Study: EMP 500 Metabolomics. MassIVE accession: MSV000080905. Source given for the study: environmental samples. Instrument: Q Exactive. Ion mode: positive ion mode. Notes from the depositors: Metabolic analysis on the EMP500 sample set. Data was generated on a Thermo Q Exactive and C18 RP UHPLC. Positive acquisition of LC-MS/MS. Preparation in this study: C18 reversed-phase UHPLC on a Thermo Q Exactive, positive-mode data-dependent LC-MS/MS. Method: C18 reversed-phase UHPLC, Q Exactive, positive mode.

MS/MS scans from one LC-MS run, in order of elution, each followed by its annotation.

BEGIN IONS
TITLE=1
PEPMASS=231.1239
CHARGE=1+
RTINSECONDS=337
231.124 100 C12H15N4O+ precursor
148.087 17 C8H10N3+ (C4H5NO lost)
189.114 17 C10H13N4+ (C2H2O lost)
149.071 16 C8H9N2O+ (C4H6N2 lost)
190.097 12 C10H12N3O+ (C2H3N lost)
107.060 11 C6H7N2+ (C6H8N2O lost)
150.066 9 C7H8N3O+ (C5H7N lost)
83.060 5 C4H7N2+ (C8H8N2O lost)
82.065 3 C5H8N+ (C7H7N3O lost)
124.087 2 C6H10N3+ (C6H5NO lost)
190.114 2
125.071 2 C6H9N2O+ (C6H6N2 lost)
184.888 1
147.092 1 C9H11N2+ (C3H4N2O lost)
END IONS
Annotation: Composition C12H15N4O+; not identified further. (p = 1.00)

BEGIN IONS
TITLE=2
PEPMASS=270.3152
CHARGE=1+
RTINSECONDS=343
270.315 100 C18H40N+ precursor
57.070 33 C4H9+
71.086 27 C5H11+ (C13H29N lost)
85.101 14 C6H13+ (C12H27N lost)
124.087 3
END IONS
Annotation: Composition C18H40N+; not identified further. Class: Organonitrogen compounds. (p = 1.00)

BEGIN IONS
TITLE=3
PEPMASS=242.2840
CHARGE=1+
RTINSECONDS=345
242.284 100 C16H36N+ precursor
71.086 29 C5H11+ (C11H25N lost)
57.070 26 C4H9+ (C12H27N lost)
184.889 24
85.101 16 C6H13+ (C10H23N lost)
208.883 9
236.878 5
231.900 5
181.853 4
END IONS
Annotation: Composition C16H36N+; not identified further. Class: Organonitrogen compounds. (p = 1.00)

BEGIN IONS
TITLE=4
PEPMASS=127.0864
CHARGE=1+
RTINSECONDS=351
127.087 100 C6H11N2O+ precursor
85.040 94 C3H5N2O+ (C3H6 lost)
59.061 86 C2H7N2+ (C4H4O lost)
85.076 56 C4H9N2+ (C2H2O lost)
69.034 31 C4H5O+ (C2H6N2 lost)
68.050 25 C4H6N+ (C2H5NO lost)
99.092 23 C5H11N2+ (CO lost)
82.065 22 C5H8N+ (CH3NO lost)
86.060 18 C4H8NO+ (C2H3N lost)
84.045 15 C4H6NO+ (C2H5N lost)
110.060 14 C6H8NO+ (NH3 lost)
86.097 14
81.045 11 C4H5N2+ (C2H6O lost)
84.081 10 C5H10N+ (HNCO lost)
END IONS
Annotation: Composition C6H11N2O+; not identified further. (p = 1.00)

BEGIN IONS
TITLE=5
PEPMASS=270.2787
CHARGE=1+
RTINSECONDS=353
270.279 100 C17H36NO+ precursor
57.070 8 C4H9+
71.086 7 C5H11+ (C12H25NO lost)
60.045 6 C2H6NO+
85.101 3 C6H13+ (C11H23NO lost)
69.070 2 C5H9+
55.055 2 C4H7+
83.086 1 C6H11+ (C11H25NO lost)
70.066 1 C4H8N+
84.081 1 C5H10N+ (C12H26O lost)
END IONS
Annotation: Likely formula C17H35NO ([M+H]+, ion C17H36NO+). (p = 0.94).
Structure candidates for C17H35NO [M+H]+, most likely first: N-hexadecylformamide, CCCCCCCCCCCCCCCCNC=O 0.06; Capsi-amide, CC(=O)NCCCCCCCCCCCCC(C)C 0.06; something else 0.88

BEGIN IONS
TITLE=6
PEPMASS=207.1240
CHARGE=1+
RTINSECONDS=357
165.114 100 C8H13N4+ (C2H2O lost)
166.098 30 C8H12N3O+ (C2H3N lost)
207.125 28 C10H15N4O+ precursor
124.087 24 C6H10N3+ (C4H5NO lost)
148.087 22 C8H10N3+ (C2H5NO lost)
83.061 20 C4H7N2+ (C6H8N2O lost)
149.071 15 C8H9N2O+ (C2H6N2 lost)
190.098 8 C10H12N3O+ (NH3 lost)
84.045 5 C4H6NO+ (C6H9N3 lost)
125.071 5 C6H9N2O+ (C4H6N2 lost)
73.065 5 C4H9O+ (C6H6N4 lost)
115.965 4
END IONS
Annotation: Likely formula C10H14N4O ([M+H]+, ion C10H15N4O+). (p = 0.79)

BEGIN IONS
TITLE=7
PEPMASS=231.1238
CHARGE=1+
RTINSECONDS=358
231.124 100 C12H15N4O+ precursor
150.066 21 C7H8N3O+ (C5H7N lost)
148.087 16 C8H10N3+ (C4H5NO lost)
107.060 12 C6H7N2+ (C6H8N2O lost)
190.098 9 C10H12N3O+ (C2H3N lost)
83.061 7 C4H7N2+ (C8H8N2O lost)
189.115 7
149.071 7 C8H9N2O+ (C4H6N2 lost)
82.065 3 C5H8N+ (C7H7N3O lost)
124.087 3 C6H10N3+ (C6H5NO lost)
125.071 1 C6H9N2O+ (C6H6N2 lost)
172.087 1 C10H10N3+ (C2H5NO lost)
END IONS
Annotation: Composition C12H15N4O+; not identified further. (p = 1.00)

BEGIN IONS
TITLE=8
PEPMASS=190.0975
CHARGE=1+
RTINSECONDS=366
190.097 100 C10H12N3O+ precursor
107.060 43 C6H7N2+ (C4H5NO lost)
125.071 41 C6H9N2O+ (C4H3N lost)
84.045 21 C4H6NO+ (C6H6N2 lost)
148.087 14 C8H10N3+ (C2H2O lost)
66.034 9 C4H4N+ (C6H8N2O lost)
73.029 5
121.966 4
150.055 4
149.071 3 C8H9N2O+ (C2H3N lost)
172.086 2 C10H10N3+ (H2O lost)
162.102 2 C9H12N3+ (CO lost)
149.082 2
END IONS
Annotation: Composition C10H12N3O+; not identified further. (p = 1.00)

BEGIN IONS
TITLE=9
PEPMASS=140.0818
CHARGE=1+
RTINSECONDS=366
140.082 100 C6H10N3O+ precursor
56.050 19 C3H6N+ (C3H4N2O lost)
99.055 18 C4H7N2O+ (C2H3N lost)
116.972 11
99.092 7
98.060 5 C5H8NO+ (CH2N2 lost)
112.050 4 C4H6N3O+ (C2H4 lost)
98.097 4
98.071 2 C4H8N3+ (C2H2O lost)
111.092 2
82.065 2 C5H8N+ (CH2N2O lost)
57.935 2
121.039 1
122.071 1 C6H8N3+ (H2O lost)
END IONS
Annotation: Composition C6H10N3O+; not identified further. (p = 0.99)

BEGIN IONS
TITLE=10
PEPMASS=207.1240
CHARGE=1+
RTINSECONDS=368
165.114 100 C8H13N4+ (C2H2O lost)
166.098 26 C8H12N3O+ (C2H3N lost)
124.087 24 C6H10N3+ (C4H5NO lost)
207.125 24 C10H15N4O+ precursor
148.087 21 C8H10N3+ (C2H5NO lost)
83.061 17 C4H7N2+ (C6H8N2O lost)
149.071 13 C8H9N2O+ (C2H6N2 lost)
125.071 4 C6H9N2O+ (C4H6N2 lost)
END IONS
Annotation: Likely formula C10H14N4O ([M+H]+, ion C10H15N4O+). (p = 0.80)

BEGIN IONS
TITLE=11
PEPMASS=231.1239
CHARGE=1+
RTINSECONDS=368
231.124 100 C12H15N4O+ precursor
150.066 19 C7H8N3O+ (C5H7N lost)
107.060 13 C6H7N2+ (C6H8N2O lost)
148.087 13 C8H10N3+ (C4H5NO lost)
83.061 8 C4H7N2+ (C8H8N2O lost)
189.113 6 C10H13N4+ (C2H2O lost)
149.071 6 C8H9N2O+ (C4H6N2 lost)
190.097 5 C10H12N3O+ (C2H3N lost)
82.065 4 C5H8N+ (C7H7N3O lost)
125.070 2 C6H9N2O+ (C6H6N2 lost)
135.895 1
126.054 1
106.922 1
66.097 1
END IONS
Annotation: Likely formula C12H14N4O ([M+H]+, ion C12H15N4O+). (p = 0.88)

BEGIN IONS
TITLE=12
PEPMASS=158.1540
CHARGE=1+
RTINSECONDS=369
158.154 100 C9H20NO+ precursor
102.091 33 C5H12NO+ (C4H8 lost)
100.076 27 C5H10NO+ (C4H10 lost)
99.081 24 C6H11O+ (C3H9N lost)
60.045 7 C2H6NO+ (C7H14 lost)
57.070 7 C4H9+ (C5H11NO lost)
99.055 6
98.060 5
135.982 5
98.097 4 C6H12N+ (C3H8O lost)
58.066 4 C3H8N+ (C6H12O lost)
114.090 3
95.031 3
112.075 3
END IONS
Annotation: Likely formula C9H19NO ([M+H]+, ion C9H20NO+). (p = 0.91).
Structure candidates for C9H19NO [M+H]+, most likely first: N,N-dibutylformamide, CCCCN(C=O)CCCC 0.08; N-heptylacetamide, CCCCCCCNC(C)=O 0.05; 3-methyl-N-propylpentanamide, CCCNC(=O)CC(C)CC 0.05; something else 0.82

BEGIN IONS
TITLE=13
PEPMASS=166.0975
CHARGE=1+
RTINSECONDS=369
124.087 100 C6H10N3+ (C2H2O lost)
166.098 82 C8H12N3O+ precursor
84.045 25 C4H6NO+ (C4H6N2 lost)
149.071 19 C8H9N2O+ (NH3 lost)
125.071 12 C6H9N2O+ (C2H3N lost)
125.082 9
148.087 8 C8H10N3+ (H2O lost)
83.061 7 C4H7N2+ (C4H5NO lost)
126.066 6 C5H8N3O+ (C3H4 lost)
END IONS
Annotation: Composition C8H12N3O+; not identified further. (p = 1.00)

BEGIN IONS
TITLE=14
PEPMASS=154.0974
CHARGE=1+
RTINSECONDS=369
126.066 100 C5H8N3O+ (C2H4 lost)
154.098 81 C7H12N3O+ precursor
70.065 6 C4H8N+ (C3H4N2O lost)
112.051 5 C4H6N3O+ (C3H6 lost)
113.071 5 C5H9N2O+ (C2H3N lost)
END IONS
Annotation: Composition C7H12N3O+; not identified further. (p = 1.00)

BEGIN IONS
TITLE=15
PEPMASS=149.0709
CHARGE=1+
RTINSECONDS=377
149.071 100 C8H9N2O+ precursor
68.050 30 C4H6N+ (C4H3NO lost)
122.965 8
108.056 8
144.072 5
END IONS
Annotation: Composition C8H9N2O+; not identified further. (p = 0.99)

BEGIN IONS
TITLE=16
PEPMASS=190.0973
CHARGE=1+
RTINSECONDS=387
190.097 100 C10H12N3O+ precursor
125.071 57 C6H9N2O+ (C4H3N lost)
107.060 54 C6H7N2+ (C4H5NO lost)
84.045 30 C4H6NO+ (C6H6N2 lost)
123.973 28
121.974 14
122.964 14
148.086 12 C8H10N3+ (C2H2O lost)
66.034 12 C4H4N+ (C6H8N2O lost)
120.949 11
167.962 9
118.949 7
120.965 7
121.957 7
END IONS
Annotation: Likely formula C10H11N3O ([M+H]+, ion C10H12N3O+). (p = 0.91).
Structure candidates for C10H11N3O [M+H]+, most likely first: Cc1cc(C)n2c(=O)cc(C)nc2n1 (in silico) 0.20; something else 0.80

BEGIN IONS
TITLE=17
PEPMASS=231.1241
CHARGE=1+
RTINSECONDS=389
231.124 100 C12H15N4O+ precursor
107.060 13 C6H7N2+ (C6H8N2O lost)
148.087 11 C8H10N3+ (C4H5NO lost)
150.066 10 C7H8N3O+ (C5H7N lost)
149.071 7 C8H9N2O+ (C4H6N2 lost)
167.962 6
82.065 6 C5H8N+ (C7H7N3O lost)
121.973 6
165.963 5
189.114 5 C10H13N4+ (C2H2O lost)
83.061 5 C4H7N2+ (C8H8N2O lost)
123.972 4
125.071 4 C6H9N2O+ (C6H6N2 lost)
190.098 2 C10H12N3O+ (C2H3N lost)
END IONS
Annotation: Likely formula C12H14N4O ([M+H]+, ion C12H15N4O+). (p = 0.95).
Structure candidates for C12H14N4O [M+H]+, most likely first: Cc1cc(-n2c(C)nc(C)cc2=O)nc(C)n1 (in silico) 0.06; Cc1cc(N2N=C(C3CC3)CC2=O)nc(C)n1 0.04; something else 0.90

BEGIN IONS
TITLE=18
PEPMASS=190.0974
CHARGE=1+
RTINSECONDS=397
190.097 100 C10H12N3O+ precursor
125.071 54 C6H9N2O+ (C4H3N lost)
107.060 52 C6H7N2+ (C4H5NO lost)
84.044 21 C4H6NO+ (C6H6N2 lost)
123.972 17
148.087 10 C8H10N3+ (C2H2O lost)
66.034 9 C4H4N+ (C6H8N2O lost)
122.964 8
121.973 7
120.949 6
121.957 3
150.055 3
167.963 3
149.082 3
END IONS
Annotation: Likely formula C10H11N3O ([M+H]+, ion C10H12N3O+). (p = 0.92).
Structure candidates for C10H11N3O [M+H]+, most likely first: Cc1cc(C)n2c(=O)cc(C)nc2n1 (in silico) 0.20; something else 0.80

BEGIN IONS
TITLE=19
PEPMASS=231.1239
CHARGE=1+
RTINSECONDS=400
231.124 100 C12H15N4O+ precursor
107.060 13 C6H7N2+ (C6H8N2O lost)
150.066 13 C7H8N3O+ (C5H7N lost)
148.087 10 C8H10N3+ (C4H5NO lost)
149.071 7 C8H9N2O+ (C4H6N2 lost)
82.065 5 C5H8N+ (C7H7N3O lost)
167.962 5
83.061 5 C4H7N2+ (C8H8N2O lost)
121.973 4
123.972 4
190.098 4 C10H12N3O+ (C2H3N lost)
165.964 4
66.034 2 C4H4N+ (C8H11N3O lost)
125.071 2 C6H9N2O+ (C6H6N2 lost)
END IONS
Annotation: Composition C12H15N4O+; not identified further. (p = 0.97)

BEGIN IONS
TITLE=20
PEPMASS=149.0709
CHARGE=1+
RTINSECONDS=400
149.071 100 C8H9N2O+ precursor
68.050 15 C4H6N+ (C4H3NO lost)
108.056 6
67.029 5 C3H3N2+ (C5H6O lost)
109.040 4 C5H5N2O+ (C3H4 lost)
121.076 4 C7H9N2+ (CO lost)
80.050 4 C5H6N+ (C3H3NO lost)
122.061 3 C7H8NO+ (HCN lost)
107.060 3 C6H7N2+ (C2H2O lost)
END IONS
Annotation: Composition C8H9N2O+; not identified further. (p = 1.00)

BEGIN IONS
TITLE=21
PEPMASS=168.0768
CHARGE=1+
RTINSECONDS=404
150.066 100 C7H8N3O+ (H2O lost)
168.077 69 C7H10N3O2+ precursor
126.066 25 C5H8N3O+ (C2H2O lost)
125.082 9
127.061 6
127.050 5 C5H7N2O2+ (C2H3N lost)
151.070 5
END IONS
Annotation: Likely formula C7H9N3O2 ([M+H]+, ion C7H10N3O2+). (p = 0.97).
Structure candidates for C7H9N3O2 [M+H]+, most likely first: N-(6-methoxypyrimidin-4-yl)acetamide, COc1cc(NC(C)=O)ncn1 0.06; CC(=O)c1c(N)nc(C)[nH]c1=O (in silico) 0.04; N-(2-methyl-6-oxo-1H-pyrimidin-4-yl)acetamide, CC(=O)Nc1cc(=O)[nH]c(C)n1 (in silico) 0.03; something else 0.87

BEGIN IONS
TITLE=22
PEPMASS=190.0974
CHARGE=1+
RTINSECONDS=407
190.097 100 C10H12N3O+ precursor
107.060 60 C6H7N2+ (C4H5NO lost)
125.071 56 C6H9N2O+ (C4H3N lost)
84.045 24 C4H6NO+ (C6H6N2 lost)
123.973 17
148.087 14 C8H10N3+ (C2H2O lost)
66.034 11 C4H4N+ (C6H8N2O lost)
122.965 9
121.973 8
150.055 7
149.071 7 C8H9N2O+ (C2H3N lost)
121.957 6
149.081 4
120.965 3
END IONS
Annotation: Likely formula C10H11N3O ([M+H]+, ion C10H12N3O+). (p = 0.92).
Structure candidates for C10H11N3O [M+H]+, most likely first: Cc1cc(C)n2c(=O)cc(C)nc2n1 (in silico) 0.20; something else 0.80

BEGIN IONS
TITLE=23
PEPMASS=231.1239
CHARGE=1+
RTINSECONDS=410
231.124 100 C12H15N4O+ precursor
150.066 15 C7H8N3O+ (C5H7N lost)
107.060 11 C6H7N2+ (C6H8N2O lost)
148.087 11 C8H10N3+ (C4H5NO lost)
167.963 8
149.071 6 C8H9N2O+ (C4H6N2 lost)
121.973 5
165.963 5
82.065 5 C5H8N+ (C7H7N3O lost)
83.061 4 C4H7N2+ (C8H8N2O lost)
190.097 4 C10H12N3O+ (C2H3N lost)
125.071 2 C6H9N2O+ (C6H6N2 lost)
123.972 2
189.114 2 C10H13N4+ (C2H2O lost)
END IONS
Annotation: Likely formula C12H14N4O ([M+H]+, ion C12H15N4O+). (p = 0.95).
Structure candidates for C12H14N4O [M+H]+, most likely first: Cc1cc(-n2c(C)nc(C)cc2=O)nc(C)n1 (in silico) 0.06; Cc1cc(N2N=C(C3CC3)CC2=O)nc(C)n1 0.04; something else 0.90

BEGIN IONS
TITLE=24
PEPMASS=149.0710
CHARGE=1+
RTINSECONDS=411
149.071 100 C8H9N2O+ precursor
68.050 13 C4H6N+ (C4H3NO lost)
109.040 7 C5H5N2O+ (C3H4 lost)
108.056 6
121.077 5 C7H9N2+ (CO lost)
107.060 4 C6H7N2+ (C2H2O lost)
80.050 4 C5H6N+ (C3H3NO lost)
78.087 3
56.910 2
END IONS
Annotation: Composition C8H9N2O+; not identified further. (p = 1.00)

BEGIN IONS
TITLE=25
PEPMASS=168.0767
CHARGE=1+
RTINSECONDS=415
150.066 100 C7H8N3O+ (H2O lost)
168.077 78 C7H10N3O2+ precursor
126.066 26 C5H8N3O+ (C2H2O lost)
125.082 11
127.061 7
END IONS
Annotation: Likely formula C7H9N3O2 ([M+H]+, ion C7H10N3O2+). (p = 0.97).
Structure candidates for C7H9N3O2 [M+H]+, most likely first: N-(6-methoxypyrimidin-4-yl)acetamide, COc1cc(NC(C)=O)ncn1 0.06; CC(=O)c1c(N)nc(C)[nH]c1=O (in silico) 0.04; N-(2-methyl-6-oxo-1H-pyrimidin-4-yl)acetamide, CC(=O)Nc1cc(=O)[nH]c(C)n1 (in silico) 0.03; something else 0.87

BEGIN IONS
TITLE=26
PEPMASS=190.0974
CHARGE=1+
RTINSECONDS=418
190.097 100 C10H12N3O+ precursor
125.071 51 C6H9N2O+ (C4H3N lost)
107.060 47 C6H7N2+ (C4H5NO lost)
84.045 24 C4H6NO+ (C6H6N2 lost)
123.973 18
66.034 13 C4H4N+ (C6H8N2O lost)
148.087 11 C8H10N3+ (C2H2O lost)
122.964 8
120.965 6
121.973 6
150.055 4
149.071 3 C8H9N2O+ (C2H3N lost)
120.949 3
138.959 3
END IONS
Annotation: Likely formula C10H11N3O ([M+H]+, ion C10H12N3O+). (p = 0.92).
Structure candidates for C10H11N3O [M+H]+, most likely first: Cc1cc(C)n2c(=O)cc(C)nc2n1 (in silico) 0.20; something else 0.80

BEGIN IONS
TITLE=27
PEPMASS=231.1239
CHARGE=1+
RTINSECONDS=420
231.124 100 C12H15N4O+ precursor
107.061 13 C6H7N2+ (C6H8N2O lost)
150.066 12 C7H8N3O+ (C5H7N lost)
148.087 11 C8H10N3+ (C4H5NO lost)
83.061 6 C4H7N2+ (C8H8N2O lost)
165.963 6
149.071 5 C8H9N2O+ (C4H6N2 lost)
82.065 5 C5H8N+ (C7H7N3O lost)
190.098 5 C10H12N3O+ (C2H3N lost)
123.973 5
167.962 4
121.973 3
189.114 2 C10H13N4+ (C2H2O lost)
124.087 2 C6H10N3+ (C6H5NO lost)
END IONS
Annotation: Composition C12H15N4O+; not identified further. (p = 0.97)

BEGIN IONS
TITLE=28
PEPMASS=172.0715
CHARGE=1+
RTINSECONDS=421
130.061 100 C4H8N3O2+ (C2H2O lost)
89.071 10 C3H9N2O+ (C3HNO2 lost)
72.045 7 C3H6NO+ (C3H4N2O2 lost)
100.112 5
END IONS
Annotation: Likely formula C6H9N3O3 ([M+H]+, ion C6H10N3O3+). (p = 0.91).
Structure candidates for C6H9N3O3 [M+H]+, most likely first: 1-[2-(nitromethylidene)imidazolidin-1-yl]ethanone, CC(=O)N1CCNC1=C[N+](=O)[O-] 0.11; something else 0.89

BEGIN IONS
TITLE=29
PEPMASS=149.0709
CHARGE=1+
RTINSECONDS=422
149.071 100 C8H9N2O+ precursor
68.050 14 C4H6N+ (C4H3NO lost)
108.055 7
121.076 6 C7H9N2+ (CO lost)
107.060 6 C6H7N2+ (C2H2O lost)
80.050 4 C5H6N+ (C3H3NO lost)
67.029 3 C3H3N2+ (C5H6O lost)
118.888 3
82.945 3
56.050 3 C3H6N+ (C5H3NO lost)
END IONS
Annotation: Composition C8H9N2O+; not identified further. (p = 0.99)

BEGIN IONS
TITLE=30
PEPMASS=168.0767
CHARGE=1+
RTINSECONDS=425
150.066 100 C7H8N3O+ (H2O lost)
168.077 82 C7H10N3O2+ precursor
126.066 33 C5H8N3O+ (C2H2O lost)
125.082 11
127.061 7
151.069 5
59.061 5 C2H7N2+ (C5H3NO2 lost)
125.071 4 C6H9N2O+ (HNCO lost)
109.040 4 C5H5N2O+ (C2H5NO lost)
END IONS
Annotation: Likely formula C7H9N3O2 ([M+H]+, ion C7H10N3O2+). (p = 0.97).
Structure candidates for C7H9N3O2 [M+H]+, most likely first: N-(6-methoxypyrimidin-4-yl)acetamide, COc1cc(NC(C)=O)ncn1 0.06; CC(=O)c1c(N)nc(C)[nH]c1=O (in silico) 0.04; N-(2-methyl-6-oxo-1H-pyrimidin-4-yl)acetamide, CC(=O)Nc1cc(=O)[nH]c(C)n1 (in silico) 0.03; something else 0.87
